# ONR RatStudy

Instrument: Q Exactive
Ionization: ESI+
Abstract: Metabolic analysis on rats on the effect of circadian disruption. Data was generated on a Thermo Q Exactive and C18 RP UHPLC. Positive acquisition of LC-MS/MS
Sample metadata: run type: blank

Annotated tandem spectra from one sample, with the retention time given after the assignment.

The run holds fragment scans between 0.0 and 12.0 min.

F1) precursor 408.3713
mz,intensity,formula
89.060,999,
195.123,704,C8H19O5+
133.086,578,
391.344,308,C22H47O5+ loss of NH3
156.139,210,C9H18NO+
85.101,181,C6H13+
177.112,117,
151.097,94,C6H15O4+
392.348,46,
97.101,43,C7H13+
ID: Composition C22H50NO5+; not identified further. Class: Organooxygen compounds. Confidence 0.99. Retention time: 5.7 min.

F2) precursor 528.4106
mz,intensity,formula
133.086,999,C6H13O3+
89.060,692,C4H9O2+
85.101,496,C6H13+
177.113,324,C8H17O4+
511.383,238,C26H55O9+ loss of NH3
83.086,52,C6H11+
87.044,48,C4H7O2+
260.940,48,
215.255,46,
101.921,45,
125.000,41,
ID: C26H58NO9+; most likely C26H54O9 as [M+NH4]+. No structure assigned. Class: Organooxygen compounds. Confidence 0.94. Retention time: 2.2 min.
Candidates for C26H54O9 [M+NH4]+, with the chance of each: CCCCCCCCCCOCCOCCOCCOCCOCCOCCOCCOCCO, p=47% | CC(C)CCCCCCCOCCOCCOCCOCCOCCOCCOCCOCCO, p=8% | CCCCCC(CCC)COCCOCCOCCOCCOCCOCCOCCOCCO, p=4% | other, p=41%

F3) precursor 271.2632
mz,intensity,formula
271.264,999,C17H35O2+ (precursor)
103.076,199,C5H11O2+ loss of C12H24
117.091,188,C6H13O2+ loss of C11H22
85.101,187,C6H13+ loss of C11H22O2
83.086,177,C6H11+ loss of C11H24O2
81.070,82,C6H9+ loss of C11H26O2
95.086,74,C7H11+ loss of C10H24O2
135.117,58,C10H15+ loss of C7H20O2
262.803,53,
107.085,46,C8H11+ loss of C9H24O2
111.081,42,C7H11O+ loss of C10H24O
ID: C17H35O2+; most likely C17H34O2 as [M+H]+. No structure assigned. Class: Fatty Acyls. Confidence 0.93. Retention time: 0.1 min.
Candidates for C17H34O2 [M+H]+, with the chance of each: Methyl hexadecanoate, CCCCCCCCCCCCCCCC(=O)OC, p=30% | Ethyl pentadecanoate, CCCCCCCCCCCCCCC(=O)OCC, p=4% | other, p=66%

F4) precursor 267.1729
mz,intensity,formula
98.984,999,H4O4P+ loss of C12H24
87.044,133,
155.047,108,C4H12O4P+ loss of C8H16
90.977,108,
184.025,51,
ID: C12H28O4P+; most likely C12H27O4P as [M+H]+. No structure assigned. Class: Organic phosphoric acids and derivatives. Confidence 0.97. Retention time: 8.8 min.
Candidates for C12H27O4P [M+H]+, with the chance of each: Tributyl phosphate, CCCCOP(=O)(OCCCC)OCCCC, p=30% | Triisobutyl phosphate, CC(C)COP(=O)(OCC(C)C)OCC(C)C, p=4% | other, p=66%

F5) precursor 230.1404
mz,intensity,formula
230.140,999,C12H16N5+ (precursor)
148.087,152,C8H10N3+ loss of C4H6N2
189.114,104,C10H13N4+ loss of C2H3N
165.962,53,
124.087,44,C6H10N3+ loss of C6H6N2
149.071,43,
121.973,34,
190.097,32,
107.061,24,C6H7N2+ loss of C6H9N3
213.114,23,C12H13N4+ loss of NH3
80.948,19,
164.966,17,
118.949,17,
82.065,17,C5H8N+ loss of C7H8N4
120.965,15,
144.990,14,
129.054,14,
163.965,13,
149.082,12,C7H9N4+ loss of C5H7N
184.889,8,
90.977,8,
119.957,7,
143.981,7,
149.092,7,
147.952,7,
136.960,6,
ID: Composition C12H16N5+; not identified further. Confidence 0.94. Retention time: 5.9 min.

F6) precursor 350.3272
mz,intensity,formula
151.097,999,C6H15O4+ loss of C13H29N
89.060,719,
133.086,178,
85.101,174,C6H13+
179.091,98,
333.300,65,C19H41O4+ loss of NH3
107.070,47,C4H11O3+
152.100,42,
ID: C19H44NO4+; most likely C19H40O4 as [M+NH4]+. No structure assigned. Class: Organooxygen compounds. Confidence 0.96. Retention time: 5.6 min.
Candidates for C19H40O4 [M+NH4]+, with the chance of each: 2-[2-(2-tridecoxyethoxy)ethoxy]ethanol, CCCCCCCCCCCCCOCCOCCOCCO, p=30% | other, p=70%

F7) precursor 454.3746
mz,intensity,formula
89.060,999,C4H9O2+
133.086,570,C6H13O3+
283.175,282,C12H27O7+ loss of C11H25N
85.101,170,C6H13+
177.112,153,C8H17O4+
437.348,151,C23H49O7+ loss of NH3
438.351,51,
243.232,45,C15H31O2+
134.090,45,
ID: C23H52NO7+; most likely C23H48O7 as [M+NH4]+. No structure assigned. Class: Organooxygen compounds. Confidence 0.95. Retention time: 2.4 min.
Candidates for C23H48O7 [M+NH4]+, with the chance of each: CCCCCCCCCCCOCCOCCOCCOCCOCCOCCO, p=13% | CCCCCCCCCC(C)OCCOCCOCCOCCOCCOCCO (in silico), p=11% | CCCCCCC(CCCC)OCCOCCOCCOCCOCCOCCO, p=3% | CCCCCCCCC(CC)OCCOCCOCCOCCOCCOCCO (in silico), p=3% | other, p=70%

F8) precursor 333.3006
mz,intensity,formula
89.060,999,
91.054,528,C7H7+
151.097,443,C6H15O4+ loss of C13H26
240.269,373,
149.060,199,
85.101,198,C6H13+
133.086,172,
291.866,111,
286.860,109,
309.876,106,
241.272,82,
ID: C19H41O4+; most likely C19H40O4 as [M+H]+. No structure assigned. Class: Organooxygen compounds. Confidence 0.95. Retention time: 2.6 min.
Candidates for C19H40O4 [M+H]+, with the chance of each: 2-[2-(2-tridecoxyethoxy)ethoxy]ethanol, CCCCCCCCCCCCCOCCOCCOCCO, p=57% | 2-[2-[2-(11-methyldodecoxy)ethoxy]ethoxy]ethanol, CC(C)CCCCCCCCCCOCCOCCOCCO, p=4% | other, p=39%

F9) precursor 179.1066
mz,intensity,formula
179.107,999,C11H15O2+ (precursor)
119.049,344,C8H7O+ loss of C3H8O
97.991,296,
151.076,217,C9H11O2+ loss of C2H4
116.002,150,
91.054,121,C7H7+ loss of C4H8O2
105.034,67,C7H5O+ loss of C4H10O
155.975,53,
120.052,42,
113.964,38,
133.065,36,C9H9O+ loss of C2H6O
138.103,30,
138.091,29,
134.012,29,
103.075,28,C5H11O2+ loss of C6H4
150.026,14,
152.079,14,
ID: C11H15O2+; most likely C11H14O2 as [M+H]+. No structure assigned. Confidence 0.94. Retention time: 1.9 min.

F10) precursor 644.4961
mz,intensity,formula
89.060,999,C4H9O2+
133.086,710,C6H13O3+
226.952,212,
90.977,206,
177.111,201,C8H17O4+
158.964,186,
85.102,87,C6H13+
627.470,66,C32H67O11+ loss of NH3
349.156,61,
87.044,61,C4H7O2+
113.964,54,
542.556,50,
82.945,47,
172.822,46,
117.112,40,
ID: C32H70NO11+; most likely C32H66O11 as [M+NH4]+. No structure assigned. Class: Organooxygen compounds. Confidence 0.92. Retention time: 2.5 min.
Candidates for C32H66O11 [M+NH4]+, with the chance of each: CCCCCCCCCCCCOCCOCCOCCOCCOCCOCCOCCOCCOCCOCCO, p=61% | other, p=39%

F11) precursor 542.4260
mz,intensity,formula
89.060,999,C4H9O2+
133.086,600,C6H13O3+
177.112,193,C8H17O4+
85.101,170,C6H13+
371.229,92,C16H35O9+ loss of C11H25N
525.402,85,C27H57O9+ loss of NH3
243.233,50,C15H31O2+
221.138,50,C10H21O5+
90.063,46,
87.044,44,C4H7O2+
99.117,44,C7H15+
526.403,41,
ID: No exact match. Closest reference: Polidocanol, CCCCCCCCCCCCOCCOCCOCCOCCOCCOCCOCCOCCOCCO ([M+NH4]+ 600.4681), shifted by -58.0419 (-C3H6O). 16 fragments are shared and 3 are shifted. That gives C27H56O9 ([M+NH4]+). Treat the relationship as a lead only. Retention time: 2.4 min.

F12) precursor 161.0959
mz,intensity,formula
161.096,999,C11H13O+ (precursor)
133.064,143,C9H9O+ loss of C2H4
105.070,107,C8H9+ loss of C3H4O
117.070,104,C9H9+ loss of C2H4O
133.101,86,C10H13+ loss of CO
120.056,62,
146.073,35,C10H10O+•
143.086,35,C11H11+ loss of H2O
121.064,29,C8H9O+ loss of C3H4
113.024,28,
119.085,24,C9H11+ loss of C2H2O
91.054,19,C7H7+ loss of C4H6O
99.982,16,
ID: Composition C11H13O+; not identified further. Confidence 1.00. Retention time: 0.1 min.

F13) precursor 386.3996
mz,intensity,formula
386.399,999,C24H52NO2+ (precursor)
246.243,174,C14H32NO2+ loss of C10H20
228.233,59,C14H30NO+ loss of C10H22O
90.977,55,
106.087,24,C4H12NO2+
88.076,21,C4H10NO+
81.070,13,C6H9+
168.053,13,
109.102,12,C8H13+
178.868,12,
102.891,11,
ID: Composition C24H52NO2+; not identified further. Confidence 0.98. Retention time: 2.4 min.
Candidates, with the chance of each: didecyl-bis(2-hydroxyethyl)azanium, CCCCCCCCCC[N+](CCO)(CCO)CCCCCCCCCC as [M]+, p=30% | bis(2-hydroxyethyl)-bis(8-methylnonyl)azanium, CC(C)CCCCCCC[N+](CCO)(CCO)CCCCCCCC(C)C as [M]+, p=4% | Bis-(2-decyloxy-ethyl)-amine, CCCCCCCCCCOCCNCCOCCCCCCCCCC as [M+H]+, p=3% | other, p=63%

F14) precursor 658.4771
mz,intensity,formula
89.060,999,C4H9O2+
133.086,527,C6H13O3+
85.101,250,C6H13+
177.113,230,C8H17O4+
658.474,177,C32H68NO12+ (precursor)
87.044,116,C4H7O2+
205.108,51,C9H17O5+
541.156,42,
ID: C32H68NO12+; most likely C32H64O12 as [M+NH4]+. No structure assigned. Class: Carboxylic acids and derivatives. Confidence 0.96. Retention time: 5.5 min.
Candidates for C32H64O12 [M+NH4]+, with the chance of each: CCCCCCCCCCCC(=O)OCCOCCOCCOCCOCCOCCOCCOCCOCCOCCO, p=6% | CCCCCCCCCCOCCOCCOCCOCCOCCOCCOCCOCCOCCOCCOC(C)=O, p=5% | CCCCCCCCCCCCOCCOCCOCCOCCOCCOCCOCCOCCOCCOCC(=O)O, p=4% | CCCCCCCCCCCOCCOCCOCCOCCOCCOCCOCCOCCOCCOCCC(=O)O (in silico), p=3% | other, p=82%

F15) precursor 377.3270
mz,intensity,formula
89.060,999,
133.086,484,
184.889,439,
195.123,415,C8H19O5+ loss of C13H26
151.097,236,C6H15O4+
162.998,208,
156.138,200,
90.977,156,
149.023,92,
85.101,90,C6H13+
242.849,72,
107.070,54,C4H11O3+
195.972,52,
158.005,42,
255.230,40,
ID: C21H45O5+; most likely C21H44O5 as [M+H]+. No structure assigned. Class: Organooxygen compounds. Confidence 0.94. Retention time: 5.6 min.
Candidates for C21H44O5 [M+H]+, with the chance of each: 2-[2-[2-(2-tridecoxyethoxy)ethoxy]ethoxy]ethanol, CCCCCCCCCCCCCOCCOCCOCCOCCO, p=27% | 2-[2-[2-[2-(11-methyldodecoxy)ethoxy]ethoxy]ethoxy]ethanol, CC(C)CCCCCCCCCCOCCOCCOCCOCCO, p=3% | other, p=70%
